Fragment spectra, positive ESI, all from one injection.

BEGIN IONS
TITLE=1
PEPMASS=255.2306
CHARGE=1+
237.221 51 C16H29O+
219.212 100 C16H27+
181.159 24 C12H21O+
163.147 34
153.126 27 C10H17O+
149.131 53
139.112 16 C9H15O+
135.116 32 C10H15+
125.095 19 C8H13O+
121.101 24 C9H13+
END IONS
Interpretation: The ion is C16H31O2+. Estimated probability 0.99. RT = 9.2 min

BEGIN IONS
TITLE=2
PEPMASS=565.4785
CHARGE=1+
565.481 9 C35H65O5+ (precursor)
548.474 9
547.470 21 C35H63O4+
313.265 7
312.261 20
311.258 100 C19H35O3+
219.213 5 C16H27+
137.130 7
135.116 7 C10H15+
121.100 7 C9H13+
END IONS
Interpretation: Likely formula C35H64O5 ([M+H]+, ion C35H65O5+). Class: Glycerolipids. Estimated probability 0.97. RT = 12.9 min

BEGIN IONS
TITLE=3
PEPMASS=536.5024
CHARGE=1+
520.495 13
519.496 38
518.493 76 C34H64NO2+
500.477 9 C34H62NO+
488.486 7 C33H62NO+
280.263 18 C18H34NO+
263.256 18
262.254 100 C18H32N+
250.254 12 C17H32N+
134.105 7
END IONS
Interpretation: Likely formula C34H65NO3 ([M+H]+, ion C34H66NO3+). Estimated probability 0.99. RT = 13.4 min

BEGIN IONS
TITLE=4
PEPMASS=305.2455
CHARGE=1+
305.248 100 C20H33O2+ (precursor)
259.204 36 C18H27O+
217.198 15 C16H25+
175.147 25 C13H19+
135.116 27 C10H15+
133.099 25
121.100 16 C9H13+
107.089 15
105.070 16 C8H9+
91.055 14 C7H7+
END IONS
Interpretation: The ion is C20H33O2+. Estimated probability 0.94. RT = 10.3 min

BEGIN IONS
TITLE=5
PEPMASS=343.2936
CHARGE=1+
343.294 12 C19H39N2O3+ (precursor)
283.169 7
252.217 8
241.234 19
240.232 100 C15H30NO+
228.194 8 C13H26NO2+
225.074 7
185.132 8 C14H17+
183.177 11
173.061 8
END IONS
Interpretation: The ion is C19H39N2O3+. Estimated probability 1.00. RT = 4.4 min

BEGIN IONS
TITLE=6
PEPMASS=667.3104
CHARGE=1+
667.313 100 C38H43N4O7+ (precursor)
593.276 14 C35H37N4O5+
575.263 10 C35H35N4O4+
567.291 8
566.289 32
550.292 9
549.285 21
521.288 10
503.244 18
465.227 12
END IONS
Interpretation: Likely formula C38H42N4O7 ([M+H]+, ion C38H43N4O7+). Estimated probability 0.92. RT = 11.2 min.
Candidates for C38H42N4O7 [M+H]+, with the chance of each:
  C=Cc1c(C)c2cc3nc(c4c5nc(cc6[nH]c(cc1[nH]2)c(C)c6CC)C(C)=C5C(=O)OC4(O)C(=O)OCC)C(CCC(=O)OCC)C3C: 44%
  COC(=O)CCC1=C(C)C2=NC1=CC1=NC(=Cc3[nH]c(c(=C(C)O)c3C)=CC3=NC(=C2)C(CCC(=O)OC)=C3C)C(C)=C1CCC(=O)OC: 6%
  CCOC(=O)CC(O)=c1c(C)c2[nH]c1=CC1=NC(=CC3=NC(=CC4=NC(=C2)C(C)=C4CCC(=O)OC)C(CCC(=O)OC)=C3C)C(C)=C1C: 4%
  none of these: 46%

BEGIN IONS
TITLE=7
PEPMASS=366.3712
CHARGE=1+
366.370 100 C24H48NO+ (precursor)
364.195 5
285.296 5
284.295 65 C18H38NO+
147.118 7 C11H15+
END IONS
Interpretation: Likely formula C24H47NO ([M+H]+, ion C24H48NO+). Estimated probability 0.96. RT = 12.1 min.
Candidates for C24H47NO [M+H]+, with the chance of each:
  N-cyclohexyloctadecanamide, CCCCCCCCCCCCCCCCCC(=O)NC1CCCCC1: 46%
  none of these: 54%

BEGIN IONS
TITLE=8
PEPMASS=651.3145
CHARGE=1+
651.317 100 C38H43N4O6+ (precursor)
605.276 15 C36H37N4O5+
560.237 11
559.232 31
550.251 14 C37H32N3O2+
549.251 24 C33H33N4O4+
531.237 24 C33H31N4O3+
503.240 8
500.218 8
485.237 9
END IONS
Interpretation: Likely formula C38H42N4O6 ([M+H]+, ion C38H43N4O6+). Estimated probability 0.91. RT = 10.7 min

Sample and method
Source: Cyanobacteria
MS platform: maXis
Preparation in this study: Crude extracts of field-collected cyanobacteria analysed by LC-MS/MS on a Bruker maXis instrument.
Method: maXis LC-MS/MS
Material: field-collected marine cyanobacteria crude extract
Dataset: Marine Cyanobacteria of Panamanian and Red Sea Origin
